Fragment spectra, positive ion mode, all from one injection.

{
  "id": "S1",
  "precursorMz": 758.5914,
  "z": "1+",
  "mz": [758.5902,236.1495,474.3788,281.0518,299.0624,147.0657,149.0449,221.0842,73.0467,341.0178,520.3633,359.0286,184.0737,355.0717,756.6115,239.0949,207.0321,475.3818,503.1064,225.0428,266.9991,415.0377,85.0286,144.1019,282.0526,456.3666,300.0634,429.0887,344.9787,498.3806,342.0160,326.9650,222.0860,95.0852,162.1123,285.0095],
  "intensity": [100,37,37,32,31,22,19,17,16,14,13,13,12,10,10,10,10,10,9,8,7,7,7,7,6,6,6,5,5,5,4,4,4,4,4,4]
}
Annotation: Lipid: DGTS 36:5 (C46H79NO7, [M+H]+). Elutes at 22.3 min.
Peak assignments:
85.0286 C4H5O2+
95.0852 C7H11+
144.1019 C7H14NO2+
147.0657 C6H11O4+
149.0449 C5H9O5+
162.1123 C7H16NO3+
221.0842 C15H11NO+•
225.0428 C13H7NO3+•
236.1495 C10H22NO5+
239.0949 C15H13NO2+•
281.0518 C12H11NO7+•
456.3666 C26H50NO5+
474.3788 C26H52NO6+
498.3806 C28H52NO6+
520.3633 C30H50NO6+
758.5902 C46H80NO7+ (precursor)

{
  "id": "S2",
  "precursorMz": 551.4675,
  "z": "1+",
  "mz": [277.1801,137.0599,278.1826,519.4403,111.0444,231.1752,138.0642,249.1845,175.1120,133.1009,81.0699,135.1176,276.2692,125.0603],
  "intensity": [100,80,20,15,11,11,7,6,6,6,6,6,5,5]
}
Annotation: Formula only (level 4): ion C34H63O5+; adduct uncertain. Elutes at 22.3 min.
Peak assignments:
81.0699 C6H9+
111.0444 C6H7O2+
125.0603 C7H9O2+
133.1009 C10H13+
135.1176 C10H15+
137.0599 C8H9O2+
175.1120 C12H15O+
231.1752 C16H23O+
249.1845 C16H25O2+
277.1801 C17H25O3+
519.4403 C33H59O4+ loss of CH4O

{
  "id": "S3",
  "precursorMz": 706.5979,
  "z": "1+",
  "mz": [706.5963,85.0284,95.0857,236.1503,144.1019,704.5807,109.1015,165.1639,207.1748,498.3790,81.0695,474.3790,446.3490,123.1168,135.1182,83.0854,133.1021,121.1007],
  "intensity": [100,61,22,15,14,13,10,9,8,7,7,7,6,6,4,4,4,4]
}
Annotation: Tentative composition C43H80NO6+. Confidence 0.57. Elutes at 22.3 min.
Peak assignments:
81.0695 C6H9+
83.0854 C6H11+
85.0284 C4H5O2+
95.0857 C7H11+
109.1015 C8H13+
121.1007 C9H13+
123.1168 C9H15+
133.1021 C10H13+
144.1019 C7H14NO2+
165.1639 C12H21+
207.1748 C14H23O+
236.1503 C10H22NO5+
446.3490 C24H48NO6+
474.3790 C26H52NO6+
498.3790 C28H52NO6+
706.5963 C43H80NO6+ (precursor)

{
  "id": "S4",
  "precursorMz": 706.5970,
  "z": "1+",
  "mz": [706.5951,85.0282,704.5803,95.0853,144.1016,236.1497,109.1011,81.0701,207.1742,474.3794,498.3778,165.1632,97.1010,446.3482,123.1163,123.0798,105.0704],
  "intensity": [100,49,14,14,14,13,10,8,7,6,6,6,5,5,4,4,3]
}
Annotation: Tentative composition C43H80NO6+. Confidence 0.57. Elutes at 22.3 min.
Peak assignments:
81.0701 C6H9+
85.0282 C4H5O2+
95.0853 C7H11+
97.1010 C7H13+
105.0704 C8H9+
109.1011 C8H13+
123.0798 C8H11O+
123.1163 C9H15+
144.1016 C7H14NO2+
165.1632 C12H21+
207.1742 C14H23O+
236.1497 C10H22NO5+
446.3482 C24H48NO6+
474.3794 C26H52NO6+
498.3778 C28H52NO6+
706.5951 C43H80NO6+ (precursor)

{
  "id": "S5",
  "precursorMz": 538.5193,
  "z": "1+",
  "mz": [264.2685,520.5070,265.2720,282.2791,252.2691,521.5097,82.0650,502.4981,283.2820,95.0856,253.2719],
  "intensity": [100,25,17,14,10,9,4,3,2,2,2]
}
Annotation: Lipid: Cer 18:1;O2/16:0 (C34H67NO3, [M+H]+). Elutes at 22.4 min.
Peak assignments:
252.2691 C17H34N+
264.2685 C18H34N+
282.2791 C18H36NO+
520.5070 C34H66NO2+ loss of H2O

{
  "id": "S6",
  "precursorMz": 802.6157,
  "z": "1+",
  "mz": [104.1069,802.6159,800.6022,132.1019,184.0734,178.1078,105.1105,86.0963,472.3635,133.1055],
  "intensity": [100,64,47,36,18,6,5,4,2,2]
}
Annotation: Ion C48H84NO8+, likely [M+H]+ of C48H83NO8; structure open. Class: Glycerolipids. Confidence 0.96. Elutes at 22.4 min.
Peak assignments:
104.1069 C5H14NO+
132.1019 C6H14NO2+
178.1078 C7H16NO4+
802.6159 C48H84NO8+ (precursor)

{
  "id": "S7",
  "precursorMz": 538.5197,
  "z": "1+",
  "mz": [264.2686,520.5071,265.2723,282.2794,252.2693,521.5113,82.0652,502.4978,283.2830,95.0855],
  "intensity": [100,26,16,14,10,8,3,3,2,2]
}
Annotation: [M+H]+ of Cer 18:1;O2/16:0, C34H67NO3 (rule-based lipid annotation). Elutes at 22.4 min.
Peak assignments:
252.2693 C17H34N+
264.2686 C18H34N+
282.2794 C18H36NO+
520.5071 C34H66NO2+ loss of H2O

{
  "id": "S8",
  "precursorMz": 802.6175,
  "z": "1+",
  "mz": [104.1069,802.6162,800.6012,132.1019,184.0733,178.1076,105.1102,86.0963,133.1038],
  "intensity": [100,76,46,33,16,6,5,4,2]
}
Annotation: Ion C48H84NO8+, likely [M+H]+ of C48H83NO8; structure open. Confidence 0.96. Elutes at 22.4 min.
Peak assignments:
104.1069 C5H14NO+
132.1019 C6H14NO2+
178.1076 C7H16NO4+
802.6162 C48H84NO8+ (precursor)

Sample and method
Organism: Orbicella faveolata
Mass spectrometer: impact II
Preparation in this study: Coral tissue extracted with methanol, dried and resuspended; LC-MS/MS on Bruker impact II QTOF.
This injection: material: coral tissue extract; setting: ECA; time: Winter; health: healthy (SCTLD absent)
Data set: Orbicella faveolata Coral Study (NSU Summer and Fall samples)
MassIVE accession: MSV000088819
